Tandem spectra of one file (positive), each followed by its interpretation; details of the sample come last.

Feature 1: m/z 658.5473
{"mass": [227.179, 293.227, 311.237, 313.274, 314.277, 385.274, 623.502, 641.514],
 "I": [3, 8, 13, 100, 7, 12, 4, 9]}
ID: Peaks explained: 641.514 C41H69O5+, 385.274 C25H37O3+, 311.237 C22H31O+. [M+NH4]+ of DG 16:0_22:6, C41H68O5 (rule-based lipid annotation). Double-bond positions are not determined. Eluted at 6.7 min.

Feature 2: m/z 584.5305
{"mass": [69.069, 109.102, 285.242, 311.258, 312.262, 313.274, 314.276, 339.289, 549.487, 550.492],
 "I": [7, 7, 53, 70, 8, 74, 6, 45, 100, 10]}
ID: Fragments: 549.487 C35H65O4+, 339.289 C21H39O3+, 311.258 C19H35O3+, 285.242 C17H33O3+, 109.102 C8H13+, 69.069 C5H9+. Level 3: DG 32:1 | C35H66O5 | [M+NH4]+. Eluted at 6.7 min.

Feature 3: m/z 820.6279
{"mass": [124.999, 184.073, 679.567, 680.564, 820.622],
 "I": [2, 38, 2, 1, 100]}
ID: Fragment formulas: 184.073 C5H15NO4P+, 124.999 C2H6O4P+. ether phosphatidylcholine; PC O-40:6; C48H86NO7P; [M+H]+. Eluted at 6.6 min.

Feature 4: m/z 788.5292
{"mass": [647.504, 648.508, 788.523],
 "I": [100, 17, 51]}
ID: Lipid: PE 40:8 (C45H74NO8P, [M+H]+). Only the total of carbons and double bonds is known. Eluted at 6.1 min.

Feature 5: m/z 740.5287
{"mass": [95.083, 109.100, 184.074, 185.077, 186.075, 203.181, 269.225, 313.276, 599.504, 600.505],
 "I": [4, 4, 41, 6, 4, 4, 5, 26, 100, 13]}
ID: Assigned ions: 599.504 C39H67O4+, 269.225 C20H29+, 186.075 C8H12NO4+, 184.074 C5H15NO4P+. The ion is C41H75NO8P+. Class: Glycerophospholipids. Eluted at 6.3 min.

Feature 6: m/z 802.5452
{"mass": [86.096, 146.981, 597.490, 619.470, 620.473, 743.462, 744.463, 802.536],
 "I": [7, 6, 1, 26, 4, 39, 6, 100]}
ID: [M+Na]+ of PC 36:5, C44H78NO8P. Eluted at 6.0 min.

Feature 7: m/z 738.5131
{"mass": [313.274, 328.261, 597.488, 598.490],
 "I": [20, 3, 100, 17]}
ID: Fragments: 597.488 C39H65O4+, 313.274 C19H37O3+. Fragments are those of a phosphatidylethanolamine. Mass fits PE 36:5, C41H72NO8P, as [M+H]+. Eluted at 6.1 min.

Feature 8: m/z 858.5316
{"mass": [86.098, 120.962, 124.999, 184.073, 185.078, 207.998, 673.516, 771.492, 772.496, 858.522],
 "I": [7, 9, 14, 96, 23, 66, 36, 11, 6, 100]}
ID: The ion is C46H78NNaO10P+. Class: Glycerophospholipids. Eluted at 6.0 min.

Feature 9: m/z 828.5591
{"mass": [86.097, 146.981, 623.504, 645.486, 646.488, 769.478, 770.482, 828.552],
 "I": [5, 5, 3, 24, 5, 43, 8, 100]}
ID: Fragment formulas: 769.478 C43H71NaO8P+, 86.097 C5H12N+. The ion is C46H80NNaO8P+. Class: Glycerophospholipids. Eluted at 6.2 min.

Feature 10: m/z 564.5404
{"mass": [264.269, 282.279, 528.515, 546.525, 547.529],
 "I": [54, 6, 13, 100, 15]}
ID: Peaks explained: 546.525 C36H68NO2+, 282.279 C18H36NO+, 264.269 C18H34N+. Lipid: Cer 18:1;O2/18:1 (C36H69NO3, [M+H]+). Eluted at 6.6 min.

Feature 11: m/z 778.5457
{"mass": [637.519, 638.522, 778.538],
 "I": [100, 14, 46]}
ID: phosphatidylethanolamine; PE 39:6; C44H76NO8P; [M+H]+. Sum composition; the individual chains are not resolved. Eluted at 6.4 min.

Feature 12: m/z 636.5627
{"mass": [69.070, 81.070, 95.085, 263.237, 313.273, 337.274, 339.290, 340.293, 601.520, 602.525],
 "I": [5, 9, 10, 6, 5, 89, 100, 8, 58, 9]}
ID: Assigned ions: 313.273 C19H37O3+, 263.237 C18H31O+, 95.085 C7H11+, 81.070 C6H9+, 69.070 C5H9+. [M+NH4]+ of DG 18:1_18:2, C39H70O5 (rule-based lipid annotation). Eluted at 6.8 min.

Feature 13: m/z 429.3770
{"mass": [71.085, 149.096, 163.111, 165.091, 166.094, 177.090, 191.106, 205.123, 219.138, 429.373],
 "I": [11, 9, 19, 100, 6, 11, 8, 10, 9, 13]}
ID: Fragment formulas: 177.090 C11H13O2+, 165.091 C10H13O2+, 163.111 C11H15O+, 71.085 C5H11+. The ion is C29H49O2+. Class: Prenol lipids. Eluted at 5.8 min.
Chance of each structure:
- Cc1c(C)c2c(c(C)c1O)C=CC(C)(CCCC(C)CCCC(C)CCCC(C)C)O2 as [M+H]+ 12%
- Tocopherylquinone, CC1=C(C)C(=O)C(CCC(C)(O)CCCC(C)CCCC(C)CCCC(C)C)=C(C)C1=O as [M+H-H2O]+ 9%
- Cc1c(C)c2c(c(C)c1O)CCC(C)(CCCC(C)CCCC(C)CCCC(C)(C)O)O2 as [M+H-H2O]+ 4%
- 13-hydroxy-alpha-tocopherol, Cc1c(C)c2c(c(C)c1O)CCC(C)(CCCC(C)CCCC(C)CCCC(C)CO)O2 as [M+H-H2O]+ 3%
- something else 72%

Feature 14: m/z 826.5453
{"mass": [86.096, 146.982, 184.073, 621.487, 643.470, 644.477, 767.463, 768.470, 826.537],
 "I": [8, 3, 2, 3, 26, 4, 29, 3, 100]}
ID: Likely formula C46H78NO8P ([M+Na]+, ion C46H78NNaO8P+). Class: Glycerophospholipids. Eluted at 5.8 min.

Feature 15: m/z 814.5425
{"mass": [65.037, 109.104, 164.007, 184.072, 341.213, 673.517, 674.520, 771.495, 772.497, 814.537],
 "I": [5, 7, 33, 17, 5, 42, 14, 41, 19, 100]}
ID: The ion is C45H78NNaO8P+. Class: Glycerophospholipids. Eluted at 6.5 min.

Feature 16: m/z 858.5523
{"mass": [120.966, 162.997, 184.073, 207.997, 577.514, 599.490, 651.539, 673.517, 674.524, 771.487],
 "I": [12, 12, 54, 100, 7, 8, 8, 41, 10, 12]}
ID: Not annotated. Eluted at 5.8 min.

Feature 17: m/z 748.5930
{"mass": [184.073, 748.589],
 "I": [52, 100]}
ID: PC 33:0, C41H82NO8P, [M+H]+; phosphatidylcholine by its class-specific fragments. Sum composition; the individual chains are not resolved. Eluted at 6.7 min.

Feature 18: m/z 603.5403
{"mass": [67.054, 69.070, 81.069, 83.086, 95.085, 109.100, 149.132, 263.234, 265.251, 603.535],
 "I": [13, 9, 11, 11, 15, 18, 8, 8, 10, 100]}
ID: The ion is C39H71O4+. Eluted at 5.9 min.

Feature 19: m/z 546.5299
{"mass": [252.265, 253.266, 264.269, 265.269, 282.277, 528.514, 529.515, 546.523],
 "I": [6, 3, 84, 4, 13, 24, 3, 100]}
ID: The ion is C36H68NO2+. Another ion of the same compound would help confirm this. Eluted at 6.6 min.

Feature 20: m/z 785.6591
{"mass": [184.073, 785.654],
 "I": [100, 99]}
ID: Lipid: SM 40:2;O2 (C45H89N2O6P, [M+H]+). Only the total of carbons and double bonds is known. Eluted at 6.8 min.

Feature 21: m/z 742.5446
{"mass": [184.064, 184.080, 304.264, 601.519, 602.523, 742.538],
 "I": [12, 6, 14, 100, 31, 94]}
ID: Assigned ions: 601.519 C39H69O4+, 304.264 C20H34NO+. [M+H]+ of PE 36:3, C41H76NO8P (rule-based lipid annotation). Only the total of carbons and double bonds is known. Eluted at 6.5 min.

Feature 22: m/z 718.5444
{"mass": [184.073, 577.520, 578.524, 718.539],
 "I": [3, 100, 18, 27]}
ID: [M+H]+ of PE 34:1, C39H76NO8P (rule-based lipid annotation). Eluted at 6.6 min.

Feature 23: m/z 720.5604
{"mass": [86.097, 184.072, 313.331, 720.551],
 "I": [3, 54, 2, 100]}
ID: Main product ions: 184.072 C5H15NO4P+, 86.097 C5H12N+. [M+H]+ of PC 31:0, C39H78NO8P. Eluted at 6.3 min.

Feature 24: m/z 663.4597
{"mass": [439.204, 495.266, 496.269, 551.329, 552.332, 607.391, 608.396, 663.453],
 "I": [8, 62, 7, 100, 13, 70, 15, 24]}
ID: Tris(2,4-di-tert-butylphenyl)phosphate, C42H63O4P, [M+H]+, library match (level 2). SMILES CC(C)(C)c1ccc(OP(=O)(Oc2ccc(C(C)(C)C)cc2C(C)(C)C)Oc2ccc(C(C)(C)C)cc2C(C)(C)C)c(C(C)(C)C)c1. Class: Organic phosphoric acids and derivatives. Eluted at 6.6 min.

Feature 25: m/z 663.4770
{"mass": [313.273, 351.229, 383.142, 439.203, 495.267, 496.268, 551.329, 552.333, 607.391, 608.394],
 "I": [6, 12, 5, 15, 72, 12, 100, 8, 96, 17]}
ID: Unknown. Eluted at 6.7 min.

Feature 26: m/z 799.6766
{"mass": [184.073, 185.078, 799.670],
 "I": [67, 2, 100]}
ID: Lipid: SM 41:2;O2 (C46H91N2O6P, [M+H]+). Eluted at 6.8 min.

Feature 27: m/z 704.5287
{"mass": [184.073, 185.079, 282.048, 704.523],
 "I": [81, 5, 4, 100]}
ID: [M+H]+ of PC 30:1, C38H74NO8P (rule-based lipid annotation). Eluted at 5.9 min.

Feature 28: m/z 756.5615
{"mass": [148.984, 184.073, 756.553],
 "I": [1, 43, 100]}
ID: [M+H]+ of PC 34:3, C42H78NO8P (rule-based lipid annotation). Sum composition; the individual chains are not resolved. Eluted at 6.2 min.

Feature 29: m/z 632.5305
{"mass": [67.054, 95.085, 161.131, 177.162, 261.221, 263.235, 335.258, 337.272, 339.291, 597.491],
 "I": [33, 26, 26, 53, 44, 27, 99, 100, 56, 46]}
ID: Fragments: 337.272 C21H37O3+, 335.258 C21H35O3+. The ion is C39H70NO5+. Class: Glycerolipids. Eluted at 6.5 min.

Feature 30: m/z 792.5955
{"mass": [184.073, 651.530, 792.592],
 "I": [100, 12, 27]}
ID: Peaks explained: 651.530 C36H76O7P+, 184.073 C5H15NO4P+. Lipid: PC O-38:6 (C46H82NO7P, [M+H]+). Eluted at 6.3 min.

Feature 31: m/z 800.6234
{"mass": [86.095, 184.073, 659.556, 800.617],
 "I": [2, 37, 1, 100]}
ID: The ion is C45H87NO8P+. Class: Glycerophospholipids. Eluted at 6.7 min.

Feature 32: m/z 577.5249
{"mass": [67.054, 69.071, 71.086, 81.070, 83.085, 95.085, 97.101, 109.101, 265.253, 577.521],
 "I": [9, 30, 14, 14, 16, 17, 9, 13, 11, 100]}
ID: Peaks explained: 95.085 C7H11+, 83.085 C6H11+, 71.086 C5H11+, 69.071 C5H9+. Best ion formula, uncertain: C37H69O4+. Eluted at 5.8 min.

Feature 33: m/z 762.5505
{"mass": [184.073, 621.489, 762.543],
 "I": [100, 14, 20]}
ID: Level 3: PC O-36:7 | C44H76NO7P | [M+H]+. Only the total of carbons and double bonds is known. Eluted at 5.9 min.

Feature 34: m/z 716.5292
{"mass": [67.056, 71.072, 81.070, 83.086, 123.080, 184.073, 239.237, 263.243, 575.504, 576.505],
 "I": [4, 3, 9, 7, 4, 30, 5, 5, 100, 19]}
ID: Main product ions: 184.073 C5H15NO4P+, 81.070 C6H9+. The ion is C39H75NO8P+. Class: Glycerophospholipids. Eluted at 6.4 min.

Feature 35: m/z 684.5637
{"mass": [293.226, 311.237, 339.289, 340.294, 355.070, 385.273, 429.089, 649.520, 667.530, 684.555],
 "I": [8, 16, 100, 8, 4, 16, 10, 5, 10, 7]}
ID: Main product ions: 339.289 C21H39O3+, 311.237 C22H31O+. [M+NH4]+ of DG 18:1_22:6, C43H70O5 (rule-based lipid annotation). Double-bond positions are not determined. Eluted at 6.7 min.

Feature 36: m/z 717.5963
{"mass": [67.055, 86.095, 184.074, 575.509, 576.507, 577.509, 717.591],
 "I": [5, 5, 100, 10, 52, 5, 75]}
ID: SM 35:1;O2, C40H81N2O6P, [M+H]+; sphingomyelin by its class-specific fragments. Only the total of carbons and double bonds is known. Eluted at 6.3 min.

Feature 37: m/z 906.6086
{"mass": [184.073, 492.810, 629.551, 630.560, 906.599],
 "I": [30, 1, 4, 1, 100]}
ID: Main product ions: 629.551 C41H73O4+, 184.073 C5H15NO4P+. Lipid: PC 46:12 (C54H84NO8P, [M+H]+). Eluted at 6.1 min.

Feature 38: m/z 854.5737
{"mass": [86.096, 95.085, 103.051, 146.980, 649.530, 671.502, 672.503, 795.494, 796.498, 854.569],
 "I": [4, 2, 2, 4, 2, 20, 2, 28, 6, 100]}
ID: Assigned ions: 795.494 C45H73NaO8P+, 671.502 C45H67O4+, 95.085 C7H11+, 86.096 C5H12N+. Likely formula C48H82NO8P ([M+Na]+, ion C48H82NNaO8P+). Class: Glycerophospholipids. Eluted at 6.2 min.

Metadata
MS platform: 6560 Q-TOF LC/MS
Preparation in this study: Lipid extraction of zebrafish liver; LC-MS/MS on an Agilent 6560 ion mobility Q-TOF, MS2 acquisition of pooled QC samples.
Study design: Untargeted LC-HRMS lipidomics platform applied to zebrafish liver tissue.
Run type: pooled QC
Data set: Lipidomics of zebrafish liver tissues
MassIVE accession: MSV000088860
